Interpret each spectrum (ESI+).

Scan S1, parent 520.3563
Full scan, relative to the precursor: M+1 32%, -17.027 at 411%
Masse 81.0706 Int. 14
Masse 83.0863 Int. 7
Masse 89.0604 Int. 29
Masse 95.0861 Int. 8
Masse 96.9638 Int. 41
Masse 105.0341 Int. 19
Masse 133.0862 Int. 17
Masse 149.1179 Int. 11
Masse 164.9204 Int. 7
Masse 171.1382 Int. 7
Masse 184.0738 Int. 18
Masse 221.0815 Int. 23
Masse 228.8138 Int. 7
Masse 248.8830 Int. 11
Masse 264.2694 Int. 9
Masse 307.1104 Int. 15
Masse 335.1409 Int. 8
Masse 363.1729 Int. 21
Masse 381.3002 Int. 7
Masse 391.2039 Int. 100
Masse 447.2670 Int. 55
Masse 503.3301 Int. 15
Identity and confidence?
Composition C30H51NO4P+; not identified further. Another ion of the same compound would help confirm this. RT 6.6 min. CE 27.5.
Peak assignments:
  503.3301 C30H48O4P+ (NH3 lost)
  447.2670 C26H40O4P+ (C4H11N lost)
  391.2039 C22H32O4P+
  363.1729 C20H28O4P+
  307.1104 C16H20O4P+
  264.2694 C18H34N+
  184.0738 C5H15NO4P+
  105.0341 C7H5O+
  95.0861 C7H11+
  83.0863 C6H11+
  81.0706 C6H9+

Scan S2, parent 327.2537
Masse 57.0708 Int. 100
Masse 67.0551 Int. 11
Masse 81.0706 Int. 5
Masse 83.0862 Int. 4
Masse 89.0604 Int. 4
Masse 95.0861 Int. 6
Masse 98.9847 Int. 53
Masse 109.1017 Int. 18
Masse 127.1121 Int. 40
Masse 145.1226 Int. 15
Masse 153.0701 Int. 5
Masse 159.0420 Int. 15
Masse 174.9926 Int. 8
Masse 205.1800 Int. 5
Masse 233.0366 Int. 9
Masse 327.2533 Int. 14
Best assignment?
Composition C19H35O4+; not identified further. Possibly formed in the source. RT 7.0 min. CE 27.5.
Peak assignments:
  327.2533 precursor
  205.1800 C11H25O3+
  145.1226 C8H17O2+
  127.1121 C8H15O+
  109.1017 C8H13+
  95.0861 C7H11+
  83.0862 C6H11+
  81.0706 C6H9+
  67.0551 C5H7+
  57.0708 C4H9+

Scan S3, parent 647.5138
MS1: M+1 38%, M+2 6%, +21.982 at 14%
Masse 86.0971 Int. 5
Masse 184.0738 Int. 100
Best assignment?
Level 3: SM 30:1;O2 | C35H71N2O6P | [M+H]+. RT 7.1 min. CE 27.5.
Peak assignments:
  184.0738 C5H15NO4P+
  86.0971 C5H12N+

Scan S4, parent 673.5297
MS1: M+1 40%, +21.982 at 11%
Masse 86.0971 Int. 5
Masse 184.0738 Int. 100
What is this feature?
Level 3: SM 32:2;O2 | C37H73N2O6P | [M+H]+. Only the total of carbons and double bonds is known. RT 7.1 min. CE 27.5.
Peak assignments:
  184.0738 C5H15NO4P+
  86.0971 C5H12N+

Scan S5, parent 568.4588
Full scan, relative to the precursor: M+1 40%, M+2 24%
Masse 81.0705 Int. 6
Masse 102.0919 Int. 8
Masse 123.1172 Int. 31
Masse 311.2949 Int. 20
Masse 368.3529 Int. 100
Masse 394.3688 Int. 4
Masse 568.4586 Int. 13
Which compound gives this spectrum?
Ion C33H62NO6+, likely [M+H]+ of C33H61NO6; structure open. RT 7.2 min. CE 27.5.
Peak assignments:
  568.4586 precursor
  394.3688 C25H48NO2+
  368.3529 C23H46NO2+
  311.2949 C20H39O2+
  123.1172 C9H15+
  102.0919 C5H12NO+
  81.0705 C6H9+
Possible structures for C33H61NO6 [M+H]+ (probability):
  0.22 CCCCCCCCCCCCCCCCCC(=O)OCCN1C(C)(C)CC(OC(=O)CCC(=O)O)CC1(C)C (in silico)
  0.78 other

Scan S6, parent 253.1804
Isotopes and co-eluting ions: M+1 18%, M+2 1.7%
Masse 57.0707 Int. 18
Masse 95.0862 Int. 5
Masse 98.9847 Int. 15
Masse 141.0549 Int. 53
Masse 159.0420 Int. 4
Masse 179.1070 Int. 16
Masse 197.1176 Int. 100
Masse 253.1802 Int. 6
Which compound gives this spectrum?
Composition C15H25O3+; not identified further. RT 7.2 min. CE 27.5.
Peak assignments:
  253.1802 precursor
  197.1176 C11H17O3+ (C4H8 lost)
  179.1070 C11H15O2+ (C4H10O lost)
  141.0549 C7H9O3+
  95.0862 C7H11+
  57.0707 C4H9+

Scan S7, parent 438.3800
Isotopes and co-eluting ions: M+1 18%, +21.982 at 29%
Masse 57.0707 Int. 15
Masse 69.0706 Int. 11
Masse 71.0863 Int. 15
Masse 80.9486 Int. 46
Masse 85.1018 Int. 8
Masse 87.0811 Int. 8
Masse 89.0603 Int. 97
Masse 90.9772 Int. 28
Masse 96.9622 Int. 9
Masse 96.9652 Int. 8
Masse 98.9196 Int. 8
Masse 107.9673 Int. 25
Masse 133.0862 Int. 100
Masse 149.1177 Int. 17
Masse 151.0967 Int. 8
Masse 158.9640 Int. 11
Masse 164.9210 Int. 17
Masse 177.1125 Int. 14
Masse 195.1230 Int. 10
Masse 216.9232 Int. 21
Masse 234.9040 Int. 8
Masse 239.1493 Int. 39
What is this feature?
Ion C23H52NO6+, likely [M+NH4]+ of C23H48O6; structure open. RT 7.5 min. CE 27.5.
Peak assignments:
  239.1493 C10H23O6+
  195.1230 C8H19O5+
  151.0967 C6H15O4+
  149.1177 C7H17O3+
  87.0811 C5H11O+
  85.1018 C6H13+
  71.0863 C5H11+
  69.0706 C5H9+
  57.0707 C4H9+
Possible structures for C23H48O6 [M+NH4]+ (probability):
  0.30 2-[2-[2-[2-(2-tridecoxyethoxy)ethoxy]ethoxy]ethoxy]ethanol, CCCCCCCCCCCCCOCCOCCOCCOCCOCCO
  0.07 CCCCCCCCCCCC(C)OCCOCCOCCOCCOCCO (in silico)
  0.63 other

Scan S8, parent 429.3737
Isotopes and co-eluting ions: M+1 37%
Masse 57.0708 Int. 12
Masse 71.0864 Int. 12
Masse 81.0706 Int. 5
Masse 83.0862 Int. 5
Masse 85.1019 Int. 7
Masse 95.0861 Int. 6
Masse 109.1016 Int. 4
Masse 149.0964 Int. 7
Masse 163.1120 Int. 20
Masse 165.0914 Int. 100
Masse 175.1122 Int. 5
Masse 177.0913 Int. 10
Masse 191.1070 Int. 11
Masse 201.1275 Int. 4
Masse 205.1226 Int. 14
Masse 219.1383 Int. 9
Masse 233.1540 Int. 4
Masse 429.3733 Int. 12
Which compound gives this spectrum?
Composition C29H49O2+; not identified further. RT 7.6 min. CE 27.5.
Peak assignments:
  429.3733 precursor
  233.1540 C15H21O2+
  219.1383 C14H19O2+
  205.1226 C13H17O2+
  201.1275 C14H17O+
  191.1070 C12H15O2+
  177.0913 C11H13O2+
  175.1122 C12H15O+
  165.0914 C10H13O2+
  163.1120 C11H15O+
  149.0964 C10H13O+
  109.1016 C8H13+
  95.0861 C7H11+
  85.1019 C6H13+
  83.0862 C6H11+
  81.0706 C6H9+
  71.0864 C5H11+
  57.0708 C4H9+

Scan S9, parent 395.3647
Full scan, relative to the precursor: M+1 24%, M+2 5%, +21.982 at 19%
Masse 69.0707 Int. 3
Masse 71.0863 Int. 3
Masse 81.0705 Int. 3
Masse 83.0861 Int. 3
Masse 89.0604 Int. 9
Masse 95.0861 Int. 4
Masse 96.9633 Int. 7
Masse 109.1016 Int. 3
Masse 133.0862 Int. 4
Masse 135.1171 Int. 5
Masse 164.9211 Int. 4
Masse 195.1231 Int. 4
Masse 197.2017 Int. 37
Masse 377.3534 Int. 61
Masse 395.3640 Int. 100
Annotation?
Best ion formula, uncertain: C24H47N2O2+. RT 7.6 min. CE 27.5.
Peak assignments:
  395.3640 precursor
  377.3534 C24H45N2O+ (H2O lost)
  197.2017 C12H25N2+
  135.1171 C10H15+
  109.1016 C8H13+
  95.0861 C7H11+
  83.0861 C6H11+
  81.0705 C6H9+
  71.0863 C5H11+
  69.0707 C5H9+

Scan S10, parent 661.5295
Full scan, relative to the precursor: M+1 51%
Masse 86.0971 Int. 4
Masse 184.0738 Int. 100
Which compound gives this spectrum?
Fragments are those of a sphingomyelin. Mass fits SM 31:1;O2, C36H73N2O6P, as [M+H]+. RT 7.7 min. CE 27.5.
Peak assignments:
  184.0738 C5H15NO4P+
  86.0971 C5H12N+

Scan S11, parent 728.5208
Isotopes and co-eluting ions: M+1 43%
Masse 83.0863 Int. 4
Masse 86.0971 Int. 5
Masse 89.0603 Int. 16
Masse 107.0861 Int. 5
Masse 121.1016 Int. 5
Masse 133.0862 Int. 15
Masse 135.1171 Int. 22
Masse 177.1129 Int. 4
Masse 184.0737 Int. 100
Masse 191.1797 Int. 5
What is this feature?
Level 3: PC 32:3 | C40H74NO8P | [M+H]+. RT 7.8 min. CE 27.5.
Peak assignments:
  191.1797 C14H23+
  184.0737 C5H15NO4P+
  135.1171 C10H15+
  121.1016 C9H13+
  107.0861 C8H11+
  86.0971 C5H12N+
  83.0863 C6H11+

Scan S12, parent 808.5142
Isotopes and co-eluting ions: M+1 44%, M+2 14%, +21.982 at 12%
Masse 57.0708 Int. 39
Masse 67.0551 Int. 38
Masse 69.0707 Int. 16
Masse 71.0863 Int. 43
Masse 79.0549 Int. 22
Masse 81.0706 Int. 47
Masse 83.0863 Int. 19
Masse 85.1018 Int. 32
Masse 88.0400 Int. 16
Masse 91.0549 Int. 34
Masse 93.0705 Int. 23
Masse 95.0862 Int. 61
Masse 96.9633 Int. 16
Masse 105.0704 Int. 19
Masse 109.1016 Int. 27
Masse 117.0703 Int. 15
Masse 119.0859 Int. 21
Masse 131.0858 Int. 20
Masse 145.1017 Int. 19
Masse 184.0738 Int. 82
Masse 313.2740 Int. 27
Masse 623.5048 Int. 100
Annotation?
Level 3: PS 38:6 | C44H74NO10P | [M+H]+. RT 8.0 min. CE 27.5.
Peak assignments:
  145.1017 C11H13+
  131.0858 C10H11+
  119.0859 C9H11+
  117.0703 C9H9+
  109.1016 C8H13+
  105.0704 C8H9+
  95.0862 C7H11+
  93.0705 C7H9+
  91.0549 C7H7+
  88.0400 C3H6NO2+
  85.1018 C6H13+
  83.0863 C6H11+
  81.0706 C6H9+
  79.0549 C6H7+
  71.0863 C5H11+
  69.0707 C5H9+
  67.0551 C5H7+
  57.0708 C4H9+

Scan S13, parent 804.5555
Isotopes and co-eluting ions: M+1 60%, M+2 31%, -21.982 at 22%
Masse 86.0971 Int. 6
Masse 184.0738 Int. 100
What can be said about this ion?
Ion C46H79NO8P+, likely [M+H]+ of C46H78NO8P; structure open. RT 8.1 min. CE 27.5.
Peak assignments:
  184.0738 C5H15NO4P+
  86.0971 C5H12N+

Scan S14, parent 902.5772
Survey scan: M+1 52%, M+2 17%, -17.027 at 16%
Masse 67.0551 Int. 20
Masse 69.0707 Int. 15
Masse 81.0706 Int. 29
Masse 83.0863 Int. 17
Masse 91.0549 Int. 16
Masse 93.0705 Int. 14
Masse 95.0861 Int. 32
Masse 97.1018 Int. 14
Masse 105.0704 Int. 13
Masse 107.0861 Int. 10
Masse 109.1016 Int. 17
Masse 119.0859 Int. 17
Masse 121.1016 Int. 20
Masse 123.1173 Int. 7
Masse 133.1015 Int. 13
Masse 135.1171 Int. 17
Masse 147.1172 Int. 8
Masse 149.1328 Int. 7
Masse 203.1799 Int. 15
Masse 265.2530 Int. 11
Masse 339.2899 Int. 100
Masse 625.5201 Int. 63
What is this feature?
[M+NH4]+ of PI 38:5, C47H81O13P (rule-based lipid annotation). Sum composition; the individual chains are not resolved. RT 8.1 min. CE 27.5.
Peak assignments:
  339.2899 C21H39O3+
  265.2530 C18H33O+
  203.1799 C15H23+
  149.1328 C11H17+
  147.1172 C11H15+
  135.1171 C10H15+
  133.1015 C10H13+
  123.1173 C9H15+
  121.1016 C9H13+
  119.0859 C9H11+
  109.1016 C8H13+
  107.0861 C8H11+
  105.0704 C8H9+
  97.1018 C7H13+
  95.0861 C7H11+
  93.0705 C7H9+
  91.0549 C7H7+
  83.0863 C6H11+
  81.0706 C6H9+
  69.0707 C5H9+
  67.0551 C5H7+

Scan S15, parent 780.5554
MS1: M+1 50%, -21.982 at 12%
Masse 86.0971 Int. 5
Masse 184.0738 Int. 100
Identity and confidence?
PC 36:5, C44H78NO8P, [M+H]+; phosphatidylcholine by its class-specific fragments. RT 8.1 min. CE 27.5.
Peak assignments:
  184.0738 C5H15NO4P+
  86.0971 C5H12N+

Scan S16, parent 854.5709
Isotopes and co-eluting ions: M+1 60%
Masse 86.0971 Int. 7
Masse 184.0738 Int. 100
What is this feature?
Fragments are those of a phosphatidylcholine. Mass fits PC 42:10, C50H80NO8P, as [M+H]+. RT 8.1 min. CE 27.5.
Peak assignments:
  184.0738 C5H15NO4P+
  86.0971 C5H12N+

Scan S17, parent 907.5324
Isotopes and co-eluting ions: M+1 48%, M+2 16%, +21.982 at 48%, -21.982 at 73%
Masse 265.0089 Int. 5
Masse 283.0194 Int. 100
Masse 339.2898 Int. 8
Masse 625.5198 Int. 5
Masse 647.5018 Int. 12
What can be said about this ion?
Ion C47H81NaO13P+, likely [M+Na]+ of C47H81O13P; structure open. Class: Glycerophospholipids. RT 8.1 min. CE 27.5.
Peak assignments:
  339.2898 C21H39O3+
  283.0194 C6H13NaO9P+
  265.0089 C6H11NaO8P+

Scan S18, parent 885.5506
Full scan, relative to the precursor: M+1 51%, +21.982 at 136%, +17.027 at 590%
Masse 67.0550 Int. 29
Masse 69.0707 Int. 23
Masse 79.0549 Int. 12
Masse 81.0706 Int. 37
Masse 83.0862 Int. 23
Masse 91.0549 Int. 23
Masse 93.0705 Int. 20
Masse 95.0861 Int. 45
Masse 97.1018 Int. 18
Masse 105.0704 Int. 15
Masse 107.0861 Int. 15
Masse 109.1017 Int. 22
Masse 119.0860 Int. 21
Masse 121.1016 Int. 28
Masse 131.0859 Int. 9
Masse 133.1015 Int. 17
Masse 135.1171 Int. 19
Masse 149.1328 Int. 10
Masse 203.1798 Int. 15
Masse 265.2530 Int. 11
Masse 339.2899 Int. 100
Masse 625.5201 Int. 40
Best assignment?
Ion C47H82O13P+, likely [M+H]+ of C47H81O13P; structure open. RT 8.1 min. CE 27.5.
Peak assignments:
  339.2899 C21H39O3+
  265.2530 C18H33O+
  203.1798 C15H23+
  149.1328 C11H17+
  135.1171 C10H15+
  133.1015 C10H13+
  131.0859 C10H11+
  121.1016 C9H13+
  119.0860 C9H11+
  109.1017 C8H13+
  107.0861 C8H11+
  105.0704 C8H9+
  97.1018 C7H13+
  95.0861 C7H11+
  93.0705 C7H9+
  91.0549 C7H7+
  83.0862 C6H11+
  81.0706 C6H9+
  79.0549 C6H7+
  69.0707 C5H9+
  67.0550 C5H7+

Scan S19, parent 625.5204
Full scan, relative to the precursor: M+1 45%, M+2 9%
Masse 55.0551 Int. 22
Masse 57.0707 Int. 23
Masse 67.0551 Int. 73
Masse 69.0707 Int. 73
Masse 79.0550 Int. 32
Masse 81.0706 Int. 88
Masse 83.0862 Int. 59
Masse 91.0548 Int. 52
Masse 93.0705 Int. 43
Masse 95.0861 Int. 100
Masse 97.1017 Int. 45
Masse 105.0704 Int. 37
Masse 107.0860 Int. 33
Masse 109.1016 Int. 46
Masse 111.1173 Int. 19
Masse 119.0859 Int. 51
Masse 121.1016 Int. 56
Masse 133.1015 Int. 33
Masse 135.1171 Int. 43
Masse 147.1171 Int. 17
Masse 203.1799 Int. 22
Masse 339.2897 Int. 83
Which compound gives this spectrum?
Composition C41H69O4+; not identified further. Class: Glycerolipids. RT 8.1 min. CE 27.5.
Peak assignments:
  339.2897 C21H39O3+
  203.1799 C15H23+
  147.1171 C11H15+
  135.1171 C10H15+
  133.1015 C10H13+
  121.1016 C9H13+
  119.0859 C9H11+
  111.1173 C8H15+
  109.1016 C8H13+
  107.0860 C8H11+
  105.0704 C8H9+
  97.1017 C7H13+
  95.0861 C7H11+
  93.0705 C7H9+
  91.0548 C7H7+
  83.0862 C6H11+
  81.0706 C6H9+
  79.0550 C6H7+
  69.0707 C5H9+
  67.0551 C5H7+
  57.0707 C4H9+
  55.0551 C4H7+

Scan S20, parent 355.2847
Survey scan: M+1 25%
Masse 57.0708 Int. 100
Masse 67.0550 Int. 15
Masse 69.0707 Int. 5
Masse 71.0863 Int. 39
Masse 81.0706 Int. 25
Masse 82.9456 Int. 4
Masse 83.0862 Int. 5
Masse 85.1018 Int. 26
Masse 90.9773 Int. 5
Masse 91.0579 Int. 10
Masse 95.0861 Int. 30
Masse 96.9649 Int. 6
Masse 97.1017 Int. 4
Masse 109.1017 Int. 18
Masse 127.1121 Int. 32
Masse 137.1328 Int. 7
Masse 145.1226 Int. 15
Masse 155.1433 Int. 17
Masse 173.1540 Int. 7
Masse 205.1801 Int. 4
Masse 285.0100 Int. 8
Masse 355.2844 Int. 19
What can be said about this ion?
Composition C21H39O4+; not identified further. Possibly formed in the source. RT 8.2 min. CE 27.5.
Peak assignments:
  355.2844 precursor
  205.1801 C11H25O3+
  173.1540 C10H21O2+
  155.1433 C10H19O+
  145.1226 C8H17O2+
  137.1328 C10H17+
  127.1121 C8H15O+
  109.1017 C8H13+
  97.1017 C7H13+
  95.0861 C7H11+
  85.1018 C6H13+
  83.0862 C6H11+
  81.0706 C6H9+
  71.0863 C5H11+
  69.0707 C5H9+
  67.0550 C5H7+
  57.0708 C4H9+

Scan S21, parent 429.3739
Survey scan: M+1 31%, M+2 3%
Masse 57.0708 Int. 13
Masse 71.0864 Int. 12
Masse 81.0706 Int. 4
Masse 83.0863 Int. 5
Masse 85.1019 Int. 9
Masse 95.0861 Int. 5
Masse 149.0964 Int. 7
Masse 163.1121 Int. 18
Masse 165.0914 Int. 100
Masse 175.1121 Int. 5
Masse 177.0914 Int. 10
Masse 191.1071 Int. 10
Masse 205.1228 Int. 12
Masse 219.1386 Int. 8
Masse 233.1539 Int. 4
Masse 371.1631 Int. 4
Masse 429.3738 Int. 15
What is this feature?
Composition C29H49O2+; not identified further. Class: Prenol lipids. RT 8.3 min. CE 27.5.
Peak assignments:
  429.3738 precursor
  233.1539 C15H21O2+
  219.1386 C14H19O2+
  205.1228 C13H17O2+
  191.1071 C12H15O2+
  177.0914 C11H13O2+
  175.1121 C12H15O+
  165.0914 C10H13O2+
  163.1121 C11H15O+
  149.0964 C10H13O+
  95.0861 C7H11+
  85.1019 C6H13+
  83.0863 C6H11+
  81.0706 C6H9+
  71.0864 C5H11+
  57.0708 C4H9+

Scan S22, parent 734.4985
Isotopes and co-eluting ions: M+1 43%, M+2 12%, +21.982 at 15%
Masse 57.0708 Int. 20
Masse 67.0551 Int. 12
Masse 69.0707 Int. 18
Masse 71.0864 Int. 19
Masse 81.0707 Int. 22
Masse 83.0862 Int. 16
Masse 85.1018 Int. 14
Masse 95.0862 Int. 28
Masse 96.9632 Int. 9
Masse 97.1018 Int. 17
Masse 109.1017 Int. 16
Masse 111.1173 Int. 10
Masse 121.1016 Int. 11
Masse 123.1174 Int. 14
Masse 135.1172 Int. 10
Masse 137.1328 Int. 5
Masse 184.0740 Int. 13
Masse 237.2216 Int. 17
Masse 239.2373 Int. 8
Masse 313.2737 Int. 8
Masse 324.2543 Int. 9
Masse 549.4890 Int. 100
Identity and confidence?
Lipid: PS 32:1 (C38H72NO10P, [M+H]+). RT 8.3 min. CE 27.5.
Peak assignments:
  549.4890 C35H65O4+
  324.2543 C19H34NO3+
  239.2373 C16H31O+
  237.2216 C16H29O+
  137.1328 C10H17+
  135.1172 C10H15+
  123.1174 C9H15+
  121.1016 C9H13+
  111.1173 C8H15+
  109.1017 C8H13+
  97.1018 C7H13+
  95.0862 C7H11+
  85.1018 C6H13+
  83.0862 C6H11+
  81.0707 C6H9+
  71.0864 C5H11+
  69.0707 C5H9+
  67.0551 C5H7+
  57.0708 C4H9+

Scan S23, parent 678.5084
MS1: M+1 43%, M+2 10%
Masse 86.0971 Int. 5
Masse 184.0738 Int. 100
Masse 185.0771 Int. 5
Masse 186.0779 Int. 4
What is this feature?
Fragments are those of a phosphatidylcholine. Mass fits PC 28:0, C36H72NO8P, as [M+H]+. Only the total of carbons and double bonds is known. RT 8.3 min. CE 27.5.
Peak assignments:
  184.0738 C5H15NO4P+
  86.0971 C5H12N+

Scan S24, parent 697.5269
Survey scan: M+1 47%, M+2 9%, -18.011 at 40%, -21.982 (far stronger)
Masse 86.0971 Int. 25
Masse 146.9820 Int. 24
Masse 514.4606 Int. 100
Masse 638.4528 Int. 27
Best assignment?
[M+Na]+ of SM 32:1;O2, C37H75N2O6P. RT 8.4 min. CE 27.5.
Peak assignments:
  638.4528 C34H66NNaO6P+ (C3H9N lost)
  514.4606 C32H61NNaO2+
  146.9820 C2H5NaO4P+
  86.0971 C5H12N+

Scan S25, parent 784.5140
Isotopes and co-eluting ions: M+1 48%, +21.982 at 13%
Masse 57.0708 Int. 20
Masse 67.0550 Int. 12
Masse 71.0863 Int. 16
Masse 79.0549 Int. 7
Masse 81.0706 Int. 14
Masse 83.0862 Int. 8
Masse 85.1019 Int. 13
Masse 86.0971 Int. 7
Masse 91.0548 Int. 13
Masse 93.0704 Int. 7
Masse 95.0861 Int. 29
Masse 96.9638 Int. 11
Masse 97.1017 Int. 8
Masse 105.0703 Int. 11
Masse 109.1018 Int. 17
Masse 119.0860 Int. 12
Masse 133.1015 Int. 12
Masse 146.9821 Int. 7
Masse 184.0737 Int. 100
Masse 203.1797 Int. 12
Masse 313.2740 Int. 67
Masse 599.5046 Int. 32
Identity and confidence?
[M+H]+ of PS 36:4, C42H74NO10P. RT 8.4 min. CE 27.5.
Peak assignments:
  599.5046 C39H67O4+
  313.2740 C19H37O3+
  203.1797 C15H23+
  184.0737 C5H15NO4P+
  133.1015 C10H13+
  119.0860 C9H11+
  109.1018 C8H13+
  105.0703 C8H9+
  97.1017 C7H13+
  95.0861 C7H11+
  93.0704 C7H9+
  91.0548 C7H7+
  86.0971 C5H12N+
  85.1019 C6H13+
  83.0862 C6H11+
  81.0706 C6H9+
  79.0549 C6H7+
  71.0863 C5H11+
  67.0550 C5H7+
  57.0708 C4H9+

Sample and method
Organism: Homo sapiens
Acquired on: Thermo Q Exactive Orbitrap
Sample metadata: extract: acetonitrile phase (polar lipids); material: adipose tissue; clinical group: healthy; extraction phase: ACN; chromatography: Reversed phase; Thermo Accucore C18 (150 x 2.1mm,2.6um)
Dataset: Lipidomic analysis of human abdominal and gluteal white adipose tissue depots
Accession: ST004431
